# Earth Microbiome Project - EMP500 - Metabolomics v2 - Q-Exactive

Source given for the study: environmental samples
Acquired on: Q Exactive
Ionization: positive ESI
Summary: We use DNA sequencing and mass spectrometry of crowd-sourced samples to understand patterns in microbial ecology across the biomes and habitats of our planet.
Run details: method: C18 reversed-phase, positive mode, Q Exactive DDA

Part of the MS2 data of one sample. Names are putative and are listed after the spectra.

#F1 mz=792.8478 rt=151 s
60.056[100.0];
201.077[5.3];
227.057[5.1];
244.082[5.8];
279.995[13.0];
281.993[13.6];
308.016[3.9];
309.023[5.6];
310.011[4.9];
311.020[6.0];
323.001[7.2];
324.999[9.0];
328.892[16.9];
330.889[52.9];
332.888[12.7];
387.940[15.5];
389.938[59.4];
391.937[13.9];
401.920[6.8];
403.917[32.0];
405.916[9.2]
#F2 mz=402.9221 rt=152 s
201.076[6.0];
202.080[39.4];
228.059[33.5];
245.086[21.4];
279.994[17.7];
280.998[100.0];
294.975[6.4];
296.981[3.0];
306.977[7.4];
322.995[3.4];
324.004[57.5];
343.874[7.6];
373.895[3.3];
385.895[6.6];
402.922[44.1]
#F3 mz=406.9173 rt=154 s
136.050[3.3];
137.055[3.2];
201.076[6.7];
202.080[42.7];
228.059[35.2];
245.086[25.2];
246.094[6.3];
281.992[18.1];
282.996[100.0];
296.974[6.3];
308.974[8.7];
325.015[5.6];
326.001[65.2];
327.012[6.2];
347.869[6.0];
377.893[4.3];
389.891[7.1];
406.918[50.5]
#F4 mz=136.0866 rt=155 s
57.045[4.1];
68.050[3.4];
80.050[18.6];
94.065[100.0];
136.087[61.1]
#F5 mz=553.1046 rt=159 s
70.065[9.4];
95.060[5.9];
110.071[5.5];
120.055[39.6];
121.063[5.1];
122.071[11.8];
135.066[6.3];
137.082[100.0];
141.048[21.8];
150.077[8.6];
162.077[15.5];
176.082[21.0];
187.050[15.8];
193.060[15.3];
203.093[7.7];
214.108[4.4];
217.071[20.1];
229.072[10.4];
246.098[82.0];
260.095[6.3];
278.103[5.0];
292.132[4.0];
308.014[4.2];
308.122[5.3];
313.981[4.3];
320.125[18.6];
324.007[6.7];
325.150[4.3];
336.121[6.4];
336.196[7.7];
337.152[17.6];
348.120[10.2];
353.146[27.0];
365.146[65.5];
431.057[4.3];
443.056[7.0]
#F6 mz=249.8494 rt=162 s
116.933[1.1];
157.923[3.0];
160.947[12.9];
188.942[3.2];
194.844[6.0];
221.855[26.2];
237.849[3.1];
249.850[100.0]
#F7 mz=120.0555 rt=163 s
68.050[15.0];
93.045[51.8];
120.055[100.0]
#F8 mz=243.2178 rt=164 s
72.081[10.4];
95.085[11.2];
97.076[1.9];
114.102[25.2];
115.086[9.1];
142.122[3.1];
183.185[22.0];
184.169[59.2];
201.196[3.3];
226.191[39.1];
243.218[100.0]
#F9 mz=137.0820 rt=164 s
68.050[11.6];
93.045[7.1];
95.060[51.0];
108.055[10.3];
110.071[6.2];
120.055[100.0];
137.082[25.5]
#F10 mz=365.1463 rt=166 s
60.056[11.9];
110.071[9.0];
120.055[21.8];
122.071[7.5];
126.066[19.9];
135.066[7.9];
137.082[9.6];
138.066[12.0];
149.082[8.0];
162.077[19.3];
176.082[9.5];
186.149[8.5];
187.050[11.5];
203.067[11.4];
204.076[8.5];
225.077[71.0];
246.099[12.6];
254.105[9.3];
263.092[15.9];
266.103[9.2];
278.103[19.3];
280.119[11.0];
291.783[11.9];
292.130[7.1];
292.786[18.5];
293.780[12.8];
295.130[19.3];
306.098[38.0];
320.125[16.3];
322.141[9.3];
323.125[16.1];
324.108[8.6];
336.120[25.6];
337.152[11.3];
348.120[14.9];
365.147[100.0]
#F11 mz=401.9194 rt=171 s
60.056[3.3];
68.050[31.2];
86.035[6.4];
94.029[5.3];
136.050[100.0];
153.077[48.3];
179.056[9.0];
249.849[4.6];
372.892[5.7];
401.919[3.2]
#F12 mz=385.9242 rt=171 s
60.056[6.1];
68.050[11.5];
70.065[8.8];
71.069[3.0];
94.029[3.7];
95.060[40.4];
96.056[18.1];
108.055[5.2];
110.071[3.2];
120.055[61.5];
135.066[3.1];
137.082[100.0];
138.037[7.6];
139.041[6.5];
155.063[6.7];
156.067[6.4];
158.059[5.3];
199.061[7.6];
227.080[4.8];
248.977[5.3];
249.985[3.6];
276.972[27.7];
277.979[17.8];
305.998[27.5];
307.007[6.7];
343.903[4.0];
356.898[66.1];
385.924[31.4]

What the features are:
F1 (792.8478): No annotation.
F2 (402.9221): No annotation.
F3 (406.9173): No confident match or formula.
F4 (136.0866): Peaks explained: 94.065 C6H8N+, 80.050 C5H6N+, 57.045 C2H5N2+. Composition C7H10N3+; not identified further.
F5 (553.1046): Peaks explained: 246.098 C11H12N5O2+, 137.082 C6H9N4+. Likely formula C22H21BrN10O3 ([M+H]+, ion C22H22BrN10O3+). Likely class: Pyrroloazepines.
Ranked candidates for C22H21BrN10O3 [M+H]+: N=C1NC(=C2CCNC(=O)c3[nH]ccc32)C(=O)N1c1[nH]c(=N)[nH]c1C=CCNC(=O)c1cc(Br)c[nH]1: 11%; stylissazole C, N=c1[nH]cc(C2NC3=NC(=C4CCNC(=O)c5[nH]ccc54)C(=O)N3C2CNC(=O)c2cc(Br)c[nH]2)[nH]1: 5%; something else: 84%
F6 (249.8494): Composition C5H2Br2NO+; not identified further.
Ranked candidates for C5H3Br2NO2 [M+H-H2O]+: 4,5-dibromo-1H-pyrrole-2-carboxylic acid, O=C(O)c1cc(Br)c(Br)[nH]1: 19%; something else: 81%
F7 (120.0555): Composition C6H6N3+; not identified further.
F8 (243.2178): Likely formula C12H26N4O ([M+H]+, ion C12H27N4O+).
F9 (137.0820): Composition C6H9N4+; not identified further.
F10 (365.1463): Likely formula C17H16N8O2 ([M+H]+, ion C17H17N8O2+).
F11 (401.9194): Likely formula C11H9Br2N5O2 ([M+H]+, ion C11H10Br2N5O2+). Likely class: Carboxylic acids and derivatives.
Ranked candidates for C11H9Br2N5O2 [M+H]+: NC1=NC(=O)C(=CC2CNC(=O)c3cc(Br)c(Br)n32)N1 (in silico): 16%; something else: 84%
F12 (385.9242): Likely formula C11H9Br2N5O ([M+H]+, ion C11H10Br2N5O+).
Ranked candidates for C11H9Br2N5O [M+H]+: Stevensine, Nc1nc(C2=CCNC(=O)c3[nH]c(Br)c(Br)c32)c[nH]1: 10%; something else: 90%
